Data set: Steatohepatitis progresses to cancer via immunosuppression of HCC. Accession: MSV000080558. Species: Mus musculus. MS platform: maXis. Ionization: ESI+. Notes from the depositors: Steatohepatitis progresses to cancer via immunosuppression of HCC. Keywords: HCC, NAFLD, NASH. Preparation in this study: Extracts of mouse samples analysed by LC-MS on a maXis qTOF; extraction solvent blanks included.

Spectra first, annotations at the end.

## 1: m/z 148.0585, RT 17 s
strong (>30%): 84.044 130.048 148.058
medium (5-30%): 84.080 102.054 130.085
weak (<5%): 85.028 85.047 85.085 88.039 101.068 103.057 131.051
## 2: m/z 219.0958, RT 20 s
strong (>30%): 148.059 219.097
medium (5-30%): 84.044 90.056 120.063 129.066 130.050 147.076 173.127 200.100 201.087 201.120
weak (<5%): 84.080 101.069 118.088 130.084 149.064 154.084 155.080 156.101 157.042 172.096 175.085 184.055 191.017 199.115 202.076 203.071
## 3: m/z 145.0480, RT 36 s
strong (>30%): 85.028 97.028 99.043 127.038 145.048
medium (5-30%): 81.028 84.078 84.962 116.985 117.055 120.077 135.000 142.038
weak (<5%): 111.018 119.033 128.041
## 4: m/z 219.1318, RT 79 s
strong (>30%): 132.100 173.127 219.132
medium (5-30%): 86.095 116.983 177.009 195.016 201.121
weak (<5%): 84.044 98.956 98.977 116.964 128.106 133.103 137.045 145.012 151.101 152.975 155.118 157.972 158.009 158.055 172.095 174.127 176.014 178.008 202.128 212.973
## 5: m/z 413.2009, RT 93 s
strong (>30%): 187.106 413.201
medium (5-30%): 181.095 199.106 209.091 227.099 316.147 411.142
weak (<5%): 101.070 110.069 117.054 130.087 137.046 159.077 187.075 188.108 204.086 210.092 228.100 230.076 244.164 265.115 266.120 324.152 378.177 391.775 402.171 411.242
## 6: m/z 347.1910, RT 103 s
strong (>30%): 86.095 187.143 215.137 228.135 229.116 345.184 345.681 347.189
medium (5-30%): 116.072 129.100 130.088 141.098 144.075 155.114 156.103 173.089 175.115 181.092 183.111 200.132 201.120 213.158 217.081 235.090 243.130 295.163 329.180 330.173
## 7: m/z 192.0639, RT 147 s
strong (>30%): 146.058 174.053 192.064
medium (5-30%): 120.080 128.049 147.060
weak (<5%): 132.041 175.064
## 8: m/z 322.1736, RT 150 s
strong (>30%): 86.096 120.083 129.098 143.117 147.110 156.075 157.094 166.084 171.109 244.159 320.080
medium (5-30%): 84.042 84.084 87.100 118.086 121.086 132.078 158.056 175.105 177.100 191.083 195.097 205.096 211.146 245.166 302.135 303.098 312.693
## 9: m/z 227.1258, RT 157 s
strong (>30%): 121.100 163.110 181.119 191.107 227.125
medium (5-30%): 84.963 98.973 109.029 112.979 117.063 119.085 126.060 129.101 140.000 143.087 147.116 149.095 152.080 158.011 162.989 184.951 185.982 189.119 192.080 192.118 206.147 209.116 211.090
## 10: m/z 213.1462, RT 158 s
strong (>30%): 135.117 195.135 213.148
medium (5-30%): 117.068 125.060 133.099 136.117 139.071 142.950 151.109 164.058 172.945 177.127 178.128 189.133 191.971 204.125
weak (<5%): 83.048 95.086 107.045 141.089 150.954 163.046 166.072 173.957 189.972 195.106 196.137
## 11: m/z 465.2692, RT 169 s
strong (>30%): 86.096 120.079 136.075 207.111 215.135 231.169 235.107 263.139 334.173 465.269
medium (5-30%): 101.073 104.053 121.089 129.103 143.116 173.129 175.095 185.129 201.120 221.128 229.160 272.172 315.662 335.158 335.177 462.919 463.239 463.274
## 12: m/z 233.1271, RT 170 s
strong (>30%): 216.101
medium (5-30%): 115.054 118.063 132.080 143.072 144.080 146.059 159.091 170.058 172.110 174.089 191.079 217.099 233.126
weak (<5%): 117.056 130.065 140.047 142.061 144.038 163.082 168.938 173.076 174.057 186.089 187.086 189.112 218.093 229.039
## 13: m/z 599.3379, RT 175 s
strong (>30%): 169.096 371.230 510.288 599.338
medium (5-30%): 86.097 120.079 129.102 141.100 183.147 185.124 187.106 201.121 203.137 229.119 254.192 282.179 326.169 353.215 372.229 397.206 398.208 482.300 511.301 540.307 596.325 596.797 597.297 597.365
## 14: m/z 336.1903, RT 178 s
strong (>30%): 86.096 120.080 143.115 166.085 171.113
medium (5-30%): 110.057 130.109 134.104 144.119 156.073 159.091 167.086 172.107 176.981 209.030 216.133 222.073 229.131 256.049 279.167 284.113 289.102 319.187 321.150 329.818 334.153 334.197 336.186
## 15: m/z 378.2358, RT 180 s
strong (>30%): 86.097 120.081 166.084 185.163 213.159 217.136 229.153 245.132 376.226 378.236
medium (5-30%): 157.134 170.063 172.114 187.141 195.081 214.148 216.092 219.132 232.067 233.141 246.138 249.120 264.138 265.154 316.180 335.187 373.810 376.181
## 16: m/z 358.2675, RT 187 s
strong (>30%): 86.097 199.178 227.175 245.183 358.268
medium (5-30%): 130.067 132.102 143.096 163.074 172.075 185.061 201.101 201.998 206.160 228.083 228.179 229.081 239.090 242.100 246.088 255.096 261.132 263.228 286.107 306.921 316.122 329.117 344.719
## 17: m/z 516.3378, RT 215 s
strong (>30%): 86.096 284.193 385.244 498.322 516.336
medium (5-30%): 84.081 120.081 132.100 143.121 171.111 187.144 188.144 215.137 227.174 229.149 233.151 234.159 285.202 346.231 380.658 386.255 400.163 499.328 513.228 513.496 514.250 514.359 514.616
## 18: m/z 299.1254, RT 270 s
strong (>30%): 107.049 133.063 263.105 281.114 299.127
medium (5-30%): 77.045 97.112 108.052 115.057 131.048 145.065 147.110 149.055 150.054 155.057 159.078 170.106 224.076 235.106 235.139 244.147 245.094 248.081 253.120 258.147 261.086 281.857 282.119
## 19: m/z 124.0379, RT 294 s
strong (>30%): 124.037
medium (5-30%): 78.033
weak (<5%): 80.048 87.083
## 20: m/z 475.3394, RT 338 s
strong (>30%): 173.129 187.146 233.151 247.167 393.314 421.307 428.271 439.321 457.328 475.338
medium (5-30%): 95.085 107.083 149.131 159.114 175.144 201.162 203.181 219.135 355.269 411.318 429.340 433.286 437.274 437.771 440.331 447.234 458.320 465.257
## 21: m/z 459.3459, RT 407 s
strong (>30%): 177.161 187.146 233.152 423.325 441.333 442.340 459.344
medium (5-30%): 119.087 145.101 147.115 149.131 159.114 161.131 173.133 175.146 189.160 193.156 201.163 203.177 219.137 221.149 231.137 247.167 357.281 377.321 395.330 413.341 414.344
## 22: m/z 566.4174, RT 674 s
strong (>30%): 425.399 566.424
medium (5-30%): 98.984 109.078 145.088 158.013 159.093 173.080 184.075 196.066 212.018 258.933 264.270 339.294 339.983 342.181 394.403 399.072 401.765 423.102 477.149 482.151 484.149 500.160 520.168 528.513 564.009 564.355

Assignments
1 (148.0585): Ion formula C5H10NO4+; adduct and structure open. Possibly an in-source product of 2.
Fragment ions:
- 148.058 C5H10NO4+ (precursor)
- 130.048 C5H8NO3+ (H2O lost)
- 102.054 C4H8NO2+ (CH2O2 lost)
- 84.044 C4H6NO+ (CH2O2 + H2O lost)
2 (219.0958): Ion C8H15N2O5+, likely [M+H]+ of C8H14N2O5; structure open.
Ranked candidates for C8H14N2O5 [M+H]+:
- Alanine glutamate, CC(N)C(=O)NC(CCC(=O)O)C(=O)O, p=0.47
- 2-(3-aminopropanoylamino)pentanedioic acid, NCCC(=O)NC(CCC(=O)O)C(=O)O (in silico), p=0.03
- other, p=0.50
Fragment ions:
- 219.097 C8H15N2O5+ (precursor)
- 201.087 C8H13N2O4+ (H2O lost)
- 148.059 C5H10NO4+ (C3H5NO lost)
- 147.076 C5H11N2O3+ (C3H4O2 lost)
- 130.084 C6H12NO2+ (C2H3NO3 lost)
- 130.050 C5H8NO3+ (C3H7NO2 lost)
- 129.066 C5H9N2O2+ (C3H6O3 lost)
- 120.063 C4H10NO3+ (C4H5NO2 lost)
- 101.069 C4H9N2O+
- 90.056 C3H8NO2+
- 84.044 C4H6NO+
3 (145.0480): Ion formula C6H9O4+; adduct and structure open. May be an in-source fragment.
Fragment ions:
- 145.048 C6H9O4+ (precursor)
- 127.038 C6H7O3+ (H2O lost)
- 119.033 C4H7O4+ (C2H2 lost)
- 117.055 C5H9O3+ (CO lost)
- 99.043 C5H7O2+ (CH2O2 lost)
- 97.028 C5H5O2+ (CH4O2 lost)
- 85.028 C4H5O2+ (C2H4O2 lost)
4 (219.1318): Ion C9H19N2O4+, likely [M+H]+ of C9H18N2O4; structure open.
Ranked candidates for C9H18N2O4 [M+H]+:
- Serylleucine, CC(C)CC(NC(=O)C(N)CO)C(=O)O, p=0.33
- Ser-Ile, CCC(C)C(NC(=O)C(N)CO)C(=O)O, p=0.09
- other, p=0.58
Fragment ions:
- 219.132 C9H19N2O4+ (precursor)
- 201.121 C9H17N2O3+ (H2O lost)
- 173.127 C8H17N2O2+ (CH2O2 lost)
- 155.118 C8H15N2O+ (CH2O2 + H2O lost)
- 132.100 C6H14NO2+ (C3H5NO2 lost)
- 128.106 C7H14NO+ (C2H5NO3 lost)
- 86.095 C5H12N+
- 84.044 C4H6NO+
5 (413.2009): Ion C18H29N4O7+, likely [M+H]+ of C18H28N4O7; structure open. Class: Polypeptides.
Ranked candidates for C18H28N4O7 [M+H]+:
- CC(NC(=O)C1CCCN1C(=O)C(CCC(=O)O)NC(=O)C1CCCN1)C(=O)O (in silico), p=0.20
- other, p=0.80
Fragment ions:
- 413.201 C18H29N4O7+ (precursor)
- 316.147 C13H22N3O6+ (C5H7NO lost)
- 266.120 C10H20NO7+
- 209.091 C10H13N2O3+
- 199.106 C9H15N2O3+
- 187.106 C8H15N2O3+
- 181.095 C9H13N2O2+
- 117.054 C5H9O3+
6 (347.1910): Ion C14H27N4O6+, likely [M+H]+ of C14H26N4O6; structure open.
Fragment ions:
- 347.189 C14H27N4O6+ (precursor)
- 329.180 C14H25N4O5+ (H2O lost)
- 235.090 C8H15N2O6+
- 229.116 C10H17N2O4+
- 217.081 C8H13N2O5+
- 215.137 C10H19N2O3+
- 213.158 C11H21N2O2+
- 201.120 C9H17N2O3+
- 187.143 C9H19N2O2+
- 183.111 C9H15N2O2+
- 181.092 C4H13N4O4+
- 173.089 C7H13N2O3+
- 156.103 C8H14NO2+
- 144.075 C5H10N3O2+
- 129.100 C6H13N2O+
- 86.095 C5H12N+
7 (192.0639): Ion C10H10NO3+, likely [M+H]+ of C10H9NO3; structure open.
Ranked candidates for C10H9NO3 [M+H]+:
- (2-oxo-2,3-dihydro-1H-indol-3-yl)acetic acid, O=C(O)CC1C(O)=Nc2ccccc21, p=0.38
- other, p=0.62
Fragment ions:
- 192.064 C10H10NO3+ (precursor)
- 174.053 C10H8NO2+ (H2O lost)
- 146.058 C9H8NO+ (CH2O2 lost)
- 128.049 C9H6N+ (CH2O2 + H2O lost)
- 120.080 C8H10N+ (C2O3 lost)
8 (322.1736): Ion C16H24N3O4+, likely [M+H]+ of C16H23N3O4; structure open.
Fragment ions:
- 205.096 C11H13N2O2+
- 191.083 C15H11+
- 177.100 C10H13N2O+
- 175.105 C7H15N2O3+
- 166.084 C9H12NO2+
- 158.056 C5H8N3O3+
- 156.075 C6H10N3O2+
- 147.110 C6H15N2O2+
- 143.117 C7H15N2O+
- 118.086 C5H12NO2+
- 86.096 C5H12N+
- 84.042 C4H6NO+
9 (227.1258): Ion formula C12H19O4+; adduct and structure open.
Ranked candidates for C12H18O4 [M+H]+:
- 3,7-Dimethyl-2E,6E-decadien-1,10-dioic acid, CC(=CC(=O)O)CCC=C(C)CCC(=O)O, p=0.17
- other, p=0.83
Fragment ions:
- 227.125 C12H19O4+ (precursor)
- 209.116 C12H17O3+ (H2O lost)
- 191.107 C12H15O2+ (2 H2O lost)
- 163.110 C11H15O+ (CH2O2 + H2O lost)
- 149.095 C10H13O+ (C2H6O3 lost)
- 147.116 C11H15+ (CH4O4 lost)
- 121.100 C9H13+
- 119.085 C9H11+
- 109.029 C6H5O2+
10 (213.1462): Ion C12H21O3+, likely [M+H]+ of C12H20O3; structure open.
Ranked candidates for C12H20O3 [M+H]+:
- cucurbic acid, CCC=CCC1C(O)CCC1CC(=O)O, p=0.26
- other, p=0.74
Fragment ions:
- 213.148 C12H21O3+ (precursor)
- 195.135 C12H19O2+ (H2O lost)
- 177.127 C12H17O+ (2 H2O lost)
- 151.109 C10H15O+ (C2H6O2 lost)
- 141.089 C8H13O2+ (C4H8O lost)
- 135.117 C10H15+ (C2H6O3 lost)
- 133.099 C10H13+ (C2H8O3 lost)
- 125.060 C7H9O2+ (C5H12O lost)
- 117.068 C9H9+ (C3H12O3 lost)
- 95.086 C7H11+
- 83.048 C5H7O+
11 (465.2692): Ion C23H37N4O6+, likely [M+H]+ of C23H36N4O6; structure open.
Fragment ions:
- 465.269 C23H37N4O6+ (precursor)
- 335.158 C17H23N2O5+
- 334.173 C17H24N3O4+
- 272.172 C16H22N3O+
- 263.139 C14H19N2O3+
- 235.107 C12H15N2O3+
- 231.169 C11H23N2O3+
- 221.128 C12H17N2O2+
- 215.135 C10H19N2O3+
- 207.111 C11H15N2O2+
- 185.129 C9H17N2O2+
- 173.129 C8H17N2O2+
- 143.116 C7H15N2O+
- 136.075 C8H10NO+
- 129.103 C6H13N2O+
- 120.079 C8H10N+
- 86.096 C5H12N+
12 (233.1271): C13H16N2O2, [M+H]+: Tryptophan ethyl ester or an isomer (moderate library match). O=C(OCC)C(N)Cc1c[nH]c2ccccc12.
Fragment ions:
- 233.126 C13H17N2O2+ (precursor)
- 216.101 C13H14NO2+ (NH3 lost)
- 174.089 C11H12NO+ (C2H5NO lost)
- 172.110 C12H14N+ (CH3NO2 lost)
- 170.058 C11H8NO+ (C2H9NO lost)
- 159.091 C10H11N2+ (C3H6O2 lost)
- 146.059 C9H8NO+ (C4H9NO lost)
- 144.080 C10H10N+ (C3H7NO2 lost)
- 132.080 C9H10N+
- 130.065 C9H8N+
- 118.063 C8H8N+
13 (599.3379): Ion C27H47N6O9+, likely [M+H]+ of C27H46N6O9; structure open. Class: Polypeptides.
Fragment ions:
- 599.338 C27H47N6O9+ (precursor)
- 510.288 C24H40N5O7+ (C3H7NO2 lost)
- 482.300 C21H44N3O9+
- 398.208 C15H32N3O9+
- 326.169 C15H24N3O5+
- 282.179 C14H24N3O3+
- 203.137 C9H19N2O3+
- 201.121 C9H17N2O3+
- 187.106 C8H15N2O3+
- 183.147 C10H19N2O+
- 169.096 C8H13N2O2+
- 141.100 C7H13N2O+
- 129.102 C6H13N2O+
- 120.079 C8H10N+
- 86.097 C5H12N+
14 (336.1903): Ion C17H26N3O4+, likely [M+H]+ of C17H25N3O4; structure open.
Ranked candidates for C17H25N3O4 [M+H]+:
- Gly-Leu-Phe, CC(C)CC(NC(=O)CN)C(=O)NC(Cc1ccccc1)C(=O)O, p=0.30
- Gly-Ile-Phe, CCC(C)C(NC(=O)CN)C(=O)NC(Cc1ccccc1)C(=O)O, p=0.07
- other, p=0.63
Fragment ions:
- 336.186 C17H26N3O4+ (precursor)
- 279.167 C15H23N2O3+ (C2H3NO lost)
- 229.131 C14H17N2O+
- 222.073 C11H12NO4+
- 216.133 C9H18N3O3+
- 172.107 C7H14N3O2+
- 171.113 C8H15N2O2+
- 166.085 C9H12NO2+
- 159.091 C10H11N2+
- 143.115 C7H15N2O+
- 120.080 C8H10N+
- 86.096 C5H12N+
15 (378.2358): Ion C20H32N3O4+, likely [M+H]+ of C20H31N3O4; structure open. Class: Polypeptides.
Ranked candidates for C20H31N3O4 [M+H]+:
- Leu-Val-Phe, CC(C)CC(N)C(=O)NC(C(=O)NC(Cc1ccccc1)C(=O)O)C(C)C, p=0.15
- Ile-Val-Phe, CCC(C)C(N)C(=O)NC(C(=O)NC(Cc1ccccc1)C(=O)O)C(C)C, p=0.08
- Val-Ile-Phe, CCC(C)C(NC(=O)C(N)C(C)C)C(=O)NC(Cc1ccccc1)C(=O)O, p=0.05
- Val-Leu-Phe, CC(C)CC(NC(=O)C(N)C(C)C)C(=O)NC(Cc1ccccc1)C(=O)O, p=0.04
- other, p=0.68
Fragment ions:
- 378.236 C20H32N3O4+ (precursor)
- 265.154 C14H21N2O3+
- 264.138 C18H18NO+
- 249.120 C13H17N2O3+
- 245.132 C19H17+
- 229.153 C11H21N2O3+
- 219.132 C9H19N2O4+
- 213.159 C11H21N2O2+
- 195.081 C14H11O+
- 187.141 C9H19N2O2+
- 185.163 C10H21N2O+
- 166.084 C9H12NO2+
- 120.081 C8H10N+
- 86.097 C5H12N+
16 (358.2675): Ion C18H36N3O4+, likely [M+H]+ of C18H35N3O4; structure open.
Ranked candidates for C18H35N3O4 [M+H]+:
- Leu-leu-leu, CC(C)CC(N)C(=O)NC(CC(C)C)C(=O)NC(CC(C)C)C(=O)O, p=0.14
- Ile-Ile-Ile, CCC(C)C(N)C(=O)NC(C(=O)NC(C(=O)O)C(C)CC)C(C)CC, p=0.04
- Ile-Leu-Leu, CCC(C)C(N)C(=O)NC(CC(C)C)C(=O)NC(CC(C)C)C(=O)O, p=0.03
- Leu-Ile-Leu, CCC(C)C(NC(=O)C(N)CC(C)C)C(=O)NC(CC(C)C)C(=O)O, p=0.03
- other, p=0.76
Fragment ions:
- 358.268 C18H36N3O4+ (precursor)
- 263.228 C13H31N2O3+ (C5H5NO lost)
- 245.183 C12H25N2O3+
- 227.175 C12H23N2O2+
- 199.178 C11H23N2O+
- 172.075 C11H10NO+
- 163.074 C10H11O2+
- 132.102 C6H14NO2+
- 86.097 C5H12N+
17 (516.3378): Ion C24H46N5O7+, likely [M+H]+ of C24H45N5O7; structure open. Class: Carboxylic acids and derivatives.
Fragment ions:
- 516.336 C24H46N5O7+ (precursor)
- 498.322 C24H44N5O6+ (H2O lost)
- 346.231 C16H32N3O5+
- 285.202 C16H29O4+
- 234.159 C13H20N3O+
- 233.151 C15H21O2+
- 227.174 C12H23N2O2+
- 215.137 C10H19N2O3+
- 187.144 C9H19N2O2+
- 171.111 C8H15N2O2+
- 120.081 C8H10N+
- 86.096 C5H12N+
- 84.081 C5H10N+
18 (299.1254): [M+H]+ of C18H18O4. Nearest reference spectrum Enterolactone, O=C1OCC(Cc2cccc(O)c2)C1Cc1cccc(O)c1; the fit is partial, so an isomer is as likely.
Fragment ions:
- 299.127 C18H19O4+ (precursor)
- 281.114 C18H17O3+ (H2O lost)
- 263.105 C18H15O2+ (2 H2O lost)
- 253.120 C17H17O2+ (CH2O2 lost)
- 245.094 C18H13O+ (3 H2O lost)
- 159.078 C11H11O+
- 145.065 C10H9O+
- 133.063 C9H9O+
- 107.049 C7H7O+
19 (124.0379): Ion C6H6NO2+, likely [M+H]+ of C6H5NO2; structure open.
Ranked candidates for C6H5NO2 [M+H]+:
- nicotinic acid, O=C(O)c1cccnc1, p=0.48
- Picolinic acid, O=C(O)c1ccccn1, p=0.15
- Isonicotinic acid, O=C(O)c1ccncc1, p=0.08
- other, p=0.29
Fragment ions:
- 124.037 C6H6NO2+ (precursor)
- 80.048 C5H6N+ (CO2 lost)
- 78.033 C5H4N+ (CH2O2 lost)
20 (475.3394): Ion formula C29H47O5+; adduct and structure open.
Fragment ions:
- 475.338 C29H47O5+ (precursor)
- 457.328 C29H45O4+ (H2O lost)
- 439.321 C29H43O3+ (2 H2O lost)
- 421.307 C29H41O2+ (3 H2O lost)
- 393.314 C28H41O+ (CH6O4 lost)
- 247.167 C16H23O2+
- 233.151 C15H21O2+
- 219.135 C14H19O2+
- 201.162 C15H21+
- 187.146 C14H19+
- 159.114 C12H15+
- 149.131 C11H17+
- 107.083 C8H11+
- 95.085 C7H11+
21 (459.3459): Ion formula C29H47O4+; adduct and structure open.
Fragment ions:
- 459.344 C29H47O4+ (precursor)
- 441.333 C29H45O3+ (H2O lost)
- 423.325 C29H43O2+ (2 H2O lost)
- 413.341 C28H45O2+ (CH2O2 lost)
- 395.330 C28H43O+ (CH2O2 + H2O lost)
- 377.321 C28H41+ (CH6O4 lost)
- 247.167 C16H23O2+
- 233.152 C15H21O2+
- 231.137 C15H19O2+
- 219.137 C14H19O2+
- 203.177 C15H23+
- 201.163 C15H21+
- 193.156 C13H21O+
- 187.146 C14H19+
- 177.161 C13H21+
- 175.146 C13H19+
- 173.133 C13H17+
- 161.131 C12H17+
- 159.114 C12H15+
- 149.131 C11H17+
- 147.115 C11H15+
- 145.101 C11H13+
22 (566.4174): Precursor ion composition C29H61NO7P+; no structure assigned.
Fragment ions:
- 425.399 C27H53O3+
- 394.403 C26H52NO+
- 264.270 C18H34N+
- 184.075 C12H10NO+
- 173.080 C8H13O4+
- 98.984 H4O4P+
